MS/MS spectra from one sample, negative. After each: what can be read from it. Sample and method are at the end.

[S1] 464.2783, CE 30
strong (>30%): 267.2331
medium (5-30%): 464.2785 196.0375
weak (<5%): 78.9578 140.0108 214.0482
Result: Lipid: LPE 17:1 (C22H44NO7P, [M-H]-). Observed at 1.2 min.
Peak formulas, by exact mass: m/z 196.0375 C5H11NO5P-; m/z 267.2331 C17H31O2-; m/z 464.2785 precursor

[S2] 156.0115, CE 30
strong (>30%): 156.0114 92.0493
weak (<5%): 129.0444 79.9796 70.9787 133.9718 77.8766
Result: No annotation. Observed at 1.2 min.

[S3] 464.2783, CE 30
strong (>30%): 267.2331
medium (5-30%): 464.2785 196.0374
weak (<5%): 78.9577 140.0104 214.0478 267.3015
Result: Lipid: LPE 17:1 (C22H44NO7P, [M-H]-). Observed at 1.2 min.
Peak formulas, by exact mass: m/z 196.0374 C5H11NO5P-; m/z 267.2331 C17H31O2-; m/z 464.2785 precursor

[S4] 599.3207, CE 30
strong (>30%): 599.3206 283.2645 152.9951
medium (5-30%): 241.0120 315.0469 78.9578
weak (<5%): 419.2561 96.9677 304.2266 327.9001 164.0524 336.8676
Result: LPI 18:0, C27H53O12P, [M-H]-; lysophosphatidylinositol by its class-specific fragments. The spectrum gives chain length, not branching or attachment site. Observed at 1.3 min.
Peak formulas, by exact mass: m/z 152.9951 C3H6O5P-; m/z 241.0120 C6H10O8P-; m/z 283.2645 C18H35O2-; m/z 419.2561 C21H40O6P-; m/z 599.3206 precursor

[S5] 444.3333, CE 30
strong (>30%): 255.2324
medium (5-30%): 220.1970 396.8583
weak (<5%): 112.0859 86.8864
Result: Composition C24H46NO6-; not identified further. Observed at 1.3 min.
Peak formulas, by exact mass: m/z 255.2324 C16H31O2-

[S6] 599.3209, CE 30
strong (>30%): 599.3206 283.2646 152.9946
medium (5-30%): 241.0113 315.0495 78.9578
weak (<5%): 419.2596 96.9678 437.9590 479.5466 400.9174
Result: Fragments are those of a lysophosphatidylinositol. Mass fits LPI 18:0, C27H53O12P, as [M-H]-. Observed at 1.4 min.
Peak formulas, by exact mass: m/z 241.0113 C6H10O8P-; m/z 283.2646 C18H35O2-; m/z 315.0495 C9H16O10P-; m/z 599.3206 precursor

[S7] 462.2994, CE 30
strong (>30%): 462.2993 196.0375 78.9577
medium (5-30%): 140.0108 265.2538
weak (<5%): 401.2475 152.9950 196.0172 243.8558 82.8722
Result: Composition C23H45NO6P-; not identified further. Likely class: Glycerophospholipids. Observed at 1.7 min.
Peak formulas, by exact mass: m/z 140.0108 C2H7NO4P-; m/z 152.9950 C3H6O5P-; m/z 196.0375 C5H11NO5P-; m/z 265.2538 C18H33O-; m/z 462.2993 precursor

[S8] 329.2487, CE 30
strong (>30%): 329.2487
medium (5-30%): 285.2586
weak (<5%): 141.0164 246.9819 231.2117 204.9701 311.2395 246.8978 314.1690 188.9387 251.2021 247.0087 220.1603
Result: Unassigned. Observed at 1.9 min.

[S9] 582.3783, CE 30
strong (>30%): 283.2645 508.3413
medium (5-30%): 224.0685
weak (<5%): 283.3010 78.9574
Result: Composition C28H57NO9P-; not identified further. Likely class: Glycerophospholipids. Observed at 2.0 min.
Peak formulas, by exact mass: m/z 224.0685 C7H15NO5P-; m/z 283.2645 C18H35O2-; m/z 508.3413 C25H51NO7P- (C3H6O2 lost)

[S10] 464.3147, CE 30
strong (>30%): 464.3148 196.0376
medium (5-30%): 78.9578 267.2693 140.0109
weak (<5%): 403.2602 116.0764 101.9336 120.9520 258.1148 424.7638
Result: Composition C23H47NO6P-; not identified further. Likely class: Glycerophospholipids. Observed at 2.4 min.
Peak formulas, by exact mass: m/z 140.0109 C2H7NO4P-; m/z 196.0376 C5H11NO5P-; m/z 267.2693 C18H35O-; m/z 464.3148 precursor

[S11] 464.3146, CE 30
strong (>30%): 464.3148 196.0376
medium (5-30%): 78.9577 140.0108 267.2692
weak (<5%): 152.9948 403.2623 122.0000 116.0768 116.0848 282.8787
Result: Composition C23H47NO6P-; not identified further. Likely class: Glycerophospholipids. Observed at 2.4 min.
Peak formulas, by exact mass: m/z 140.0108 C2H7NO4P-; m/z 196.0376 C5H11NO5P-; m/z 267.2692 C18H35O-; m/z 403.2623 C21H40O5P- (C2H7NO lost); m/z 464.3148 precursor

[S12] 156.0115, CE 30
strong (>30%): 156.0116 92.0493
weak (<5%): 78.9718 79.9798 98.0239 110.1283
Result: No annotation. Observed at 2.7 min.

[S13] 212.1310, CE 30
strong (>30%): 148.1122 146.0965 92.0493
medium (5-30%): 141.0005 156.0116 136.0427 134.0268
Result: Unknown. Observed at 2.7 min.

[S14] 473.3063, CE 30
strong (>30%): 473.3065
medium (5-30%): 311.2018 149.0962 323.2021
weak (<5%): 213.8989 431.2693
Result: Composition C32H41O3-; not identified further. Likely class: Benzene and substituted derivatives. Observed at 2.9 min.
Peak formulas, by exact mass: m/z 149.0962 C10H13O-; m/z 311.2018 C21H27O2-; m/z 323.2021 C22H27O2-; m/z 473.3065 precursor

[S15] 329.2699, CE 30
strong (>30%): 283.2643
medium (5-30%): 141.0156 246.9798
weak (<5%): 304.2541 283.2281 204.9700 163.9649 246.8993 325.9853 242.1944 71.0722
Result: Composition C19H37O4-; not identified further. Likely class: Fatty Acyls. Observed at 3.1 min.
Peak formulas, by exact mass: m/z 283.2643 C18H35O2- (CH2O2 lost)

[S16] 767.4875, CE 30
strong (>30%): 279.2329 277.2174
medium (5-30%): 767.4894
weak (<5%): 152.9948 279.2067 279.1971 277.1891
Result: [M-H]- of PG 18:2_18:3, C42H73O10P (rule-based lipid annotation). Observed at 3.4 min.
Peak formulas, by exact mass: m/z 277.2174 C18H29O2-; m/z 279.2329 C18H31O2-; m/z 767.4894 precursor

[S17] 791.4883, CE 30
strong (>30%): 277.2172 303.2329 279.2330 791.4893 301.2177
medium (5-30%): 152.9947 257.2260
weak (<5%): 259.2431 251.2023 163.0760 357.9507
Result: Fragments are those of a phosphatidylglycerol (or its isomer BMP). Mass fits PG 38:7, C44H73O10P, as [M-H]-. Observed at 3.4 min.
Peak formulas, by exact mass: m/z 259.2431 C19H31-; m/z 277.2172 C18H29O2-; m/z 279.2330 C18H31O2-; m/z 301.2177 C20H29O2-; m/z 303.2329 C20H31O2-; m/z 791.4893 precursor

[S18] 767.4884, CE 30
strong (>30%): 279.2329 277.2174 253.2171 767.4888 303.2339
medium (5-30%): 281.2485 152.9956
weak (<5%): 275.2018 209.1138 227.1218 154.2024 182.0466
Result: Lipid: PG 36:5 (C42H73O10P, [M-H]-). Observed at 3.5 min.
Peak formulas, by exact mass: m/z 152.9956 C3H6O5P-; m/z 253.2171 C16H29O2-; m/z 275.2018 C18H27O2-; m/z 277.2174 C18H29O2-; m/z 279.2329 C18H31O2-; m/z 281.2485 C18H33O2-; m/z 303.2339 C20H31O2-; m/z 767.4888 precursor

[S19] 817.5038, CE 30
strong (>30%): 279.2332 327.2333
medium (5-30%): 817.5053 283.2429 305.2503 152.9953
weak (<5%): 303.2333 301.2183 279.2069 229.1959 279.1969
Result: phosphatidylglycerol (or its isomer BMP); PG 18:2_22:6; C46H75O10P; [M-H]-. Double-bond positions are not determined. Observed at 3.5 min.
Peak formulas, by exact mass: m/z 152.9953 C3H6O5P-; m/z 279.2332 C18H31O2-; m/z 283.2429 C21H31-; m/z 327.2333 C22H31O2-; m/z 817.5053 precursor

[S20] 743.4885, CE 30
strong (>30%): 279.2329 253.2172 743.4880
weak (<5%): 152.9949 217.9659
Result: Ion C40H72O10P-, likely [M-H]- of C40H73O10P; structure open. Observed at 3.5 min.
Peak formulas, by exact mass: m/z 253.2172 C16H29O2-; m/z 279.2329 C18H31O2-; m/z 743.4880 precursor

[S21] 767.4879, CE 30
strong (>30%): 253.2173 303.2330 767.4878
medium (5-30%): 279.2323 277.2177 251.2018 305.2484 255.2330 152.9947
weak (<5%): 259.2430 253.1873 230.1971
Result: phosphatidylglycerol (or its isomer BMP); PG 16:1_20:4; C42H73O10P; [M-H]-. Observed at 3.6 min.
Peak formulas, by exact mass: m/z 251.2018 C16H27O2-; m/z 253.2173 C16H29O2-; m/z 255.2330 C16H31O2-; m/z 277.2177 C18H29O2-; m/z 279.2323 C18H31O2-; m/z 303.2330 C20H31O2-; m/z 305.2484 C20H33O2-; m/z 767.4878 precursor

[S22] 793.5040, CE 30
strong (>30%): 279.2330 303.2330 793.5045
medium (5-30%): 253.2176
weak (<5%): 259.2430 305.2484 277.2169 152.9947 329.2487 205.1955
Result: phosphatidylglycerol (or its isomer BMP); PG 18:2_20:4; C44H75O10P; [M-H]-. Observed at 3.6 min.
Peak formulas, by exact mass: m/z 253.2176 C16H29O2-; m/z 259.2430 C19H31-; m/z 277.2169 C18H29O2-; m/z 279.2330 C18H31O2-; m/z 303.2330 C20H31O2-; m/z 305.2484 C20H33O2-; m/z 793.5045 precursor

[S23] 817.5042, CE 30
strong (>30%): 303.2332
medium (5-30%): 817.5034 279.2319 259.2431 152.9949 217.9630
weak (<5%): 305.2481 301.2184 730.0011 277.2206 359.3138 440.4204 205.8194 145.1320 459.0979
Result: PG 20:4_20:4, C46H75O10P, [M-H]-; phosphatidylglycerol (or its isomer BMP) by its class-specific fragments. Observed at 3.6 min.
Peak formulas, by exact mass: m/z 152.9949 C3H6O5P-; m/z 259.2431 C19H31-; m/z 303.2332 C20H31O2-; m/z 817.5034 precursor

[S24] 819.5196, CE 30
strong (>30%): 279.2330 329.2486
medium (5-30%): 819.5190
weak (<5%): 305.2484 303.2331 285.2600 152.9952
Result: phosphatidylglycerol (or its isomer BMP); PG 18:2_22:5; C46H77O10P; [M-H]-. Observed at 3.6 min.
Peak formulas, by exact mass: m/z 279.2330 C18H31O2-; m/z 303.2331 C20H31O2-; m/z 305.2484 C20H33O2-; m/z 329.2486 C22H33O2-; m/z 819.5190 precursor

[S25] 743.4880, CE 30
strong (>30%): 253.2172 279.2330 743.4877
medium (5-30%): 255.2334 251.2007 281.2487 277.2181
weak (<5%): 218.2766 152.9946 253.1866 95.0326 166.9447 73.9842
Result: PG 16:1_18:2, C40H73O10P, [M-H]-; phosphatidylglycerol (or its isomer BMP) by its class-specific fragments. Observed at 3.6 min.
Peak formulas, by exact mass: m/z 251.2007 C16H27O2-; m/z 253.2172 C16H29O2-; m/z 255.2334 C16H31O2-; m/z 277.2181 C18H29O2-; m/z 279.2330 C18H31O2-; m/z 281.2487 C18H33O2-; m/z 743.4877 precursor

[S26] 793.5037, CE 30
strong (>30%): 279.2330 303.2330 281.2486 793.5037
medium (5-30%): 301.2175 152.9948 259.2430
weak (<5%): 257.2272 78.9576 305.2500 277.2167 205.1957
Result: Level 3: PG 18:2_20:4 | C44H75O10P | [M-H]-. Observed at 3.6 min.
Peak formulas, by exact mass: m/z 152.9948 C3H6O5P-; m/z 257.2272 C19H29-; m/z 259.2430 C19H31-; m/z 279.2330 C18H31O2-; m/z 281.2486 C18H33O2-; m/z 301.2175 C20H29O2-; m/z 303.2330 C20H31O2-; m/z 793.5037 precursor

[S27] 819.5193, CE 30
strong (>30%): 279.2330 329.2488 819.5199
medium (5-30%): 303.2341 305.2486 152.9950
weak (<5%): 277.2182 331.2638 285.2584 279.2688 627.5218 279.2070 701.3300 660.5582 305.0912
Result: PG 18:2_22:5, C46H77O10P, [M-H]-; phosphatidylglycerol (or its isomer BMP) by its class-specific fragments. Double-bond positions are not determined. Observed at 3.7 min.
Peak formulas, by exact mass: m/z 152.9950 C3H6O5P-; m/z 279.2330 C18H31O2-; m/z 305.2486 C20H33O2-; m/z 329.2488 C22H33O2-; m/z 819.5199 precursor

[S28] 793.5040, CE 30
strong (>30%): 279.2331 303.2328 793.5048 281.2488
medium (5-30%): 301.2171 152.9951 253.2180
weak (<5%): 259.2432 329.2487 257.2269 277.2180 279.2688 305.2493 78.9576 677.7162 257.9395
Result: Fragments are those of a phosphatidylglycerol (or its isomer BMP). Mass fits PG 38:6, C44H75O10P, as [M-H]-. Observed at 3.7 min.
Peak formulas, by exact mass: m/z 152.9951 C3H6O5P-; m/z 253.2180 C16H29O2-; m/z 279.2331 C18H31O2-; m/z 281.2488 C18H33O2-; m/z 301.2171 C20H29O2-; m/z 303.2328 C20H31O2-; m/z 793.5048 precursor

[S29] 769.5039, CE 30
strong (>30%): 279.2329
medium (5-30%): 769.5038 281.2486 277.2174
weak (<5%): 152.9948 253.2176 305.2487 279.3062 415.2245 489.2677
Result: PG 18:2_18:2, C42H75O10P, [M-H]-; phosphatidylglycerol (or its isomer BMP) by its class-specific fragments. Observed at 3.7 min.
Peak formulas, by exact mass: m/z 277.2174 C18H29O2-; m/z 279.2329 C18H31O2-; m/z 281.2486 C18H33O2-; m/z 769.5038 precursor

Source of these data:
Sample origin: Homo sapiens
Instrument: Thermo Q Exactive HF hybrid Orbitrap
Preparation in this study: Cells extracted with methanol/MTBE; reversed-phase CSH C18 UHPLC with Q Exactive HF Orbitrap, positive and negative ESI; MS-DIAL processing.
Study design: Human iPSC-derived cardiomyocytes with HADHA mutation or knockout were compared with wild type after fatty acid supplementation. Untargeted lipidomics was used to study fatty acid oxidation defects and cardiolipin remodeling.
Run details: genotype: HADHA knockout; time: 6 days; method: reversed phase C18, negative mode; treatment: fatty acid supplementation; material: iPSC-derived cardiomyocytes; mass range: lowmz
Dataset: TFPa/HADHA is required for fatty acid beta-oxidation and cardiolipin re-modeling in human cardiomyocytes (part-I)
